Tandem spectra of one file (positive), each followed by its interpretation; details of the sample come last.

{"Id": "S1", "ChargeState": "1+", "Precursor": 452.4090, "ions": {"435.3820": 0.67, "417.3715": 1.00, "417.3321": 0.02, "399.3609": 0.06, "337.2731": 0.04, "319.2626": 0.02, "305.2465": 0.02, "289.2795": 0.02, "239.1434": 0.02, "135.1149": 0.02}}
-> Ion C28H54NO3+, likely [M+NH4]+ of C28H50O3; structure open. tR 236 s.
Structure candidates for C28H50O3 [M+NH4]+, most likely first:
  15-(5-nonylfuran-2-yl)pentadecanoic acid, CCCCCCCCCc1ccc(CCCCCCCCCCCCCCC(=O)O)o1: 40%
  not listed: 60%
Assigned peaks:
  399.3609 C28H47O+ (loss of 2 H2O + NH3)
  417.3715 C28H49O2+ (loss of H2O + NH3)
  435.3820 C28H51O3+ (loss of NH3)

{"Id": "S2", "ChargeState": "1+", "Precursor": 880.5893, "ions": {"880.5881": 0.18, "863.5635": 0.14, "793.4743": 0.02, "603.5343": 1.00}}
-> Ion C45H87NO13P+, likely [M+NH4]+ of C45H83O13P; structure open. Likely class: Glycerophospholipids. tR 346 s.
Assigned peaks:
  603.5343 C39H71O4+
  863.5635 C45H84O13P+ (loss of NH3)
  880.5881 precursor

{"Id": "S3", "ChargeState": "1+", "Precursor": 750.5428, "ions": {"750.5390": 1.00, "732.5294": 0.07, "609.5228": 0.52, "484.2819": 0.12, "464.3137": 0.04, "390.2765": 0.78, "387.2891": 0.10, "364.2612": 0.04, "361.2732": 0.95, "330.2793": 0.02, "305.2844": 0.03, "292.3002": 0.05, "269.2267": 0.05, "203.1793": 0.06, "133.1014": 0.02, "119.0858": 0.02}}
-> Level 3: C43H76NO7P | [M+H]+ | PE O-38:6 or isomer. tR 408 s.
Assigned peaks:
  133.1014 C10H13+
  203.1793 C15H23+
  269.2267 C20H29+
  292.3002 C20H38N+
  361.2732 C23H37O3+
  364.2612 C18H39NO4P+
  387.2891 C25H39O3+
  390.2765 C20H41NO4P+
  484.2819 C25H43NO6P+
  750.5390 precursor

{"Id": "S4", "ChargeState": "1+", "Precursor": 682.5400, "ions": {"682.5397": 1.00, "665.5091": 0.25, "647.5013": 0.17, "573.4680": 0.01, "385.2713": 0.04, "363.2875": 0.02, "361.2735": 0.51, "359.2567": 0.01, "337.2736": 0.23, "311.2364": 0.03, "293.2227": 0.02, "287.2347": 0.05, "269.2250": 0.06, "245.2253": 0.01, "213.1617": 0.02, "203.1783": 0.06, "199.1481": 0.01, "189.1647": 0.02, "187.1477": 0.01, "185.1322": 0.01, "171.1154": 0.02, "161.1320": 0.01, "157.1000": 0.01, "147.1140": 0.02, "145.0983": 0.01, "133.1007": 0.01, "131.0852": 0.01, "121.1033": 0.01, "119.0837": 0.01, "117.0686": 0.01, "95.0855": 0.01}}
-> Fragments are those of a diacylglycerol. Mass fits DG 40:8, C43H68O5, as [M+NH4]+. tR 427 s.
Assigned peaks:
  311.2364 C22H31O+
  337.2736 C21H37O3+
  361.2735 C23H37O3+
  647.5013 C43H67O4+ (loss of H2O + NH3)
  682.5397 precursor

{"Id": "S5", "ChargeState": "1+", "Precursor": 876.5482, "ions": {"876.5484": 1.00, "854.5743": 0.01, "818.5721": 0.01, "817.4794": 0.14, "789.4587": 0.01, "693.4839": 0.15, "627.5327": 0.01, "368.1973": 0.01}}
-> Ion C50H80NNaO8P+, likely [M+Na]+ of C50H80NO8P; structure open. Likely class: Glycerophospholipids. tR 349 s.
Assigned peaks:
  817.4794 C47H71NaO8P+ (loss of C3H9N)
  876.5484 precursor

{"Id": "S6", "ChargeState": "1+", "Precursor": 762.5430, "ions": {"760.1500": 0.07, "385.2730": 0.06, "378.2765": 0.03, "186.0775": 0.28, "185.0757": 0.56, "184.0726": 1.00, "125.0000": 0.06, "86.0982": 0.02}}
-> Level 3: PC O-36:7 | C44H76NO7P | [M+H]+. Sum composition; the individual chains are not resolved. tR 413 s.
Assigned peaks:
  125.0000 C2H6O4P+
  184.0726 C5H15NO4P+

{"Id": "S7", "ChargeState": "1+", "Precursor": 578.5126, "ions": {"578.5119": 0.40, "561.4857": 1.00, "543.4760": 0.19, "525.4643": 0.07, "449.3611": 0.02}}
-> Ion C36H68NO4+, likely [M+NH4]+ of C36H64O4; structure open. tR 262 s.
Structure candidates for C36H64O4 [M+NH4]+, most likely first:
  CCCCCCC1C=CC(CCCCCCCC(=O)O)C(C=CCCCCCCCC(=O)O)C1CCCCCC: 30%
  CCCCCC=CCC1C(CCCCCC)C=CC(CCCCCCCC(=O)O)C1CCCCCCCC(=O)O: 13%
  CCCCCC1C=CC(CCCCCCCCC(=O)O)C(C=CCCCCCCCCC(=O)O)C1CCCCC: 9%
  not listed: 48%
Assigned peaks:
  525.4643 C36H61O2+ (loss of 2 H2O + NH3)
  543.4760 C36H63O3+ (loss of H2O + NH3)
  561.4857 C36H65O4+ (loss of NH3)
  578.5119 precursor

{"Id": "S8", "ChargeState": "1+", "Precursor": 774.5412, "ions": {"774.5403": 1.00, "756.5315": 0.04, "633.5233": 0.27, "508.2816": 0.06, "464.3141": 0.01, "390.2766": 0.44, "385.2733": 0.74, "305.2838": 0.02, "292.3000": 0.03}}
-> Ion C45H77NO7P+, likely [M+H]+ of C45H76NO7P; structure open. Likely class: Glycerophospholipids. tR 401 s.
Assigned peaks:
  390.2766 C20H41NO4P+
  508.2816 C27H43NO6P+
  756.5315 C45H75NO6P+ (loss of H2O)
  774.5403 precursor

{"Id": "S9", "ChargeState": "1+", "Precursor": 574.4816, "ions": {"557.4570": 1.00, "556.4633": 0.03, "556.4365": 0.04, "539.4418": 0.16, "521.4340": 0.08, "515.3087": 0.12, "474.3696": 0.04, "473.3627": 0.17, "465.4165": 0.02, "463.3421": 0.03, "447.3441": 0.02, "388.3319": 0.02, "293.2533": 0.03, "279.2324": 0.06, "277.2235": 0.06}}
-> The ion is C36H64NO4+. tR 210 s.
Assigned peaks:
  279.2324 C18H31O2+
  473.3627 C30H49O4+
  521.4340 C36H57O2+ (loss of 2 H2O + NH3)
  557.4570 C36H61O4+ (loss of NH3)

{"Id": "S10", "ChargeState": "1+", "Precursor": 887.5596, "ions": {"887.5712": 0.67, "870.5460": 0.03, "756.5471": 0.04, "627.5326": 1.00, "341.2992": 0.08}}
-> Ion C47H84O13P+, likely [M+H]+ of C47H83O13P; structure open. Likely class: Glycerophospholipids. tR 352 s.
Assigned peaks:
  627.5326 C41H71O4+
  887.5712 precursor

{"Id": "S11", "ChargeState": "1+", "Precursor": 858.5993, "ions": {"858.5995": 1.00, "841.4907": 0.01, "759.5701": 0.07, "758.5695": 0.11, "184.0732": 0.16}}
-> Ion C50H85NO8P+, likely [M+H]+ of C50H84NO8P; structure open. Likely class: Glycerophospholipids. tR 385 s.
Assigned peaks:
  184.0732 C5H15NO4P+
  759.5701 C46H80O6P+ (loss of C4H5NO2)
  858.5995 precursor

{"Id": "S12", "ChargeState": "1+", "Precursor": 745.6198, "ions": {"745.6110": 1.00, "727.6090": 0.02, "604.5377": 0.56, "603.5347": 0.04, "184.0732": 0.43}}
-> SM 37:1;O2, C42H85N2O6P, [M+H]+; sphingomyelin by its class-specific fragments. Sum composition; the individual chains are not resolved. tR 419 s.
Assigned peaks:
  184.0732 C5H15NO4P+

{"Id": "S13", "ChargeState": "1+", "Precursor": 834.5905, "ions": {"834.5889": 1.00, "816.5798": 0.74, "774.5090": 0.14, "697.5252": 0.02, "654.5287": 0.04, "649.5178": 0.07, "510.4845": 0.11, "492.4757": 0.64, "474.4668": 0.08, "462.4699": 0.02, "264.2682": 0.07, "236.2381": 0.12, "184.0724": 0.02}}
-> Formula C44H83NO13 ([M+H]+), rings plus double bonds: 4. No structure assigned. tR 311 s.
Assigned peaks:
  236.2381 C16H30N+
  264.2682 C18H34N+
  474.4668 C32H60NO+
  492.4757 C32H62NO2+
  654.5287 C38H72NO7+
  774.5090 C41H74O13+•
  816.5798 C44H82NO12+ (loss of H2O)
  834.5889 precursor

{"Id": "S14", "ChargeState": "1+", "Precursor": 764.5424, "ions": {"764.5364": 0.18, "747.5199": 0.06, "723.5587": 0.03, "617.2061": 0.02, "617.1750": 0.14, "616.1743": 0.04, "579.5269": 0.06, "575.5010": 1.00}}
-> phosphatidylglycerol (or its isomer BMP); PG 34:2; C40H75O10P; [M+NH4]+. Only the total of carbons and double bonds is known. tR 326 s.
Assigned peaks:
  575.5010 C37H67O4+
  747.5199 C40H76O10P+ (loss of NH3)
  764.5364 precursor

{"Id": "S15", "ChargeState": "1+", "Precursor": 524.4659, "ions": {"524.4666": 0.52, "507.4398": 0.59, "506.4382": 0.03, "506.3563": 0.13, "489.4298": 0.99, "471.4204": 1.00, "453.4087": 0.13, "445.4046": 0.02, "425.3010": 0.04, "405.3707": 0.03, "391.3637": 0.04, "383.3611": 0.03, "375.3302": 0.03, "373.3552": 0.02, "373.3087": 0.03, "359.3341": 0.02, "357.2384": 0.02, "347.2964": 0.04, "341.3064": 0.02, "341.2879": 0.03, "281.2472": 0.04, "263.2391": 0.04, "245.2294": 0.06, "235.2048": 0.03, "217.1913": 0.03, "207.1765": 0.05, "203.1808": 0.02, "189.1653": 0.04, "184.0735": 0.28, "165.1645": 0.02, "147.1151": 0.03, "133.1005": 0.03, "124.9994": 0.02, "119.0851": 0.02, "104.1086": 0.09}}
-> Best ion formula, uncertain: C32H62NO4+. tR 232 s.
Assigned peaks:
  184.0735 C9H12O4+•
  453.4087 C32H53O+ (loss of H9NO3)
  471.4204 C32H55O2+ (loss of 2 H2O + NH3)
  489.4298 C32H57O3+ (loss of H2O + NH3)
  507.4398 C32H59O4+ (loss of NH3)
  524.4666 precursor

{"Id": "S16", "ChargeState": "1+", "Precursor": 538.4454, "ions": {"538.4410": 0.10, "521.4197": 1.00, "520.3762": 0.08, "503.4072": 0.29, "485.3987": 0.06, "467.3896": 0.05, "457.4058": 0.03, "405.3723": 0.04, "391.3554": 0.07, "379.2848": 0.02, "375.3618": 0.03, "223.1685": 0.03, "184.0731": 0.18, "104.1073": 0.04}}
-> Best ion formula, uncertain: C32H60NO5+. This ion alone may not settle the call. tR 176 s.
Assigned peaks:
  184.0731 C9H12O4+•
  391.3554 C26H47O2+
  405.3723 C27H49O2+
  467.3896 C32H51O2+ (loss of H9NO3)
  485.3987 C32H53O3+ (loss of 2 H2O + NH3)
  521.4197 C32H57O5+ (loss of NH3)
  538.4410 precursor

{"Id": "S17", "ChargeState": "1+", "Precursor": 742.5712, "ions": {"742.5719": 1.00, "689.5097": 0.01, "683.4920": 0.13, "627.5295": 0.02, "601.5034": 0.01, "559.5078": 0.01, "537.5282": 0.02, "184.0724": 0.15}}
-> Lipid: PC O-34:3 (C42H80NO7P, [M+H]+). tR 435 s.
Assigned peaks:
  184.0724 C9H12O4+•
  537.5282 C38H67N+•
  559.5078 C37H67O3+
  742.5719 precursor

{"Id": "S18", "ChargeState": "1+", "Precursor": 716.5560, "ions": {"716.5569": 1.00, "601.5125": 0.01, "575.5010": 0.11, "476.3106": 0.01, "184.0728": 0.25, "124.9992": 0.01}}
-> [M+H]+ of PC O-32:2, C40H78NO7P (rule-based lipid annotation). Sum composition; the individual chains are not resolved. tR 396 s.
Assigned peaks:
  184.0728 C5H15NO4P+
  575.5010 C37H67O4+
  716.5569 precursor

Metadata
Species: Homo sapiens
Method: positive mode
Clinical group: Sudden Infant Death Syndrome
Material: postmortem serum
Dataset: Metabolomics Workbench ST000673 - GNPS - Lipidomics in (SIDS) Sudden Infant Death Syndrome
Tags: Metabolomics Workbench, ST000673, MS analysis
MassIVE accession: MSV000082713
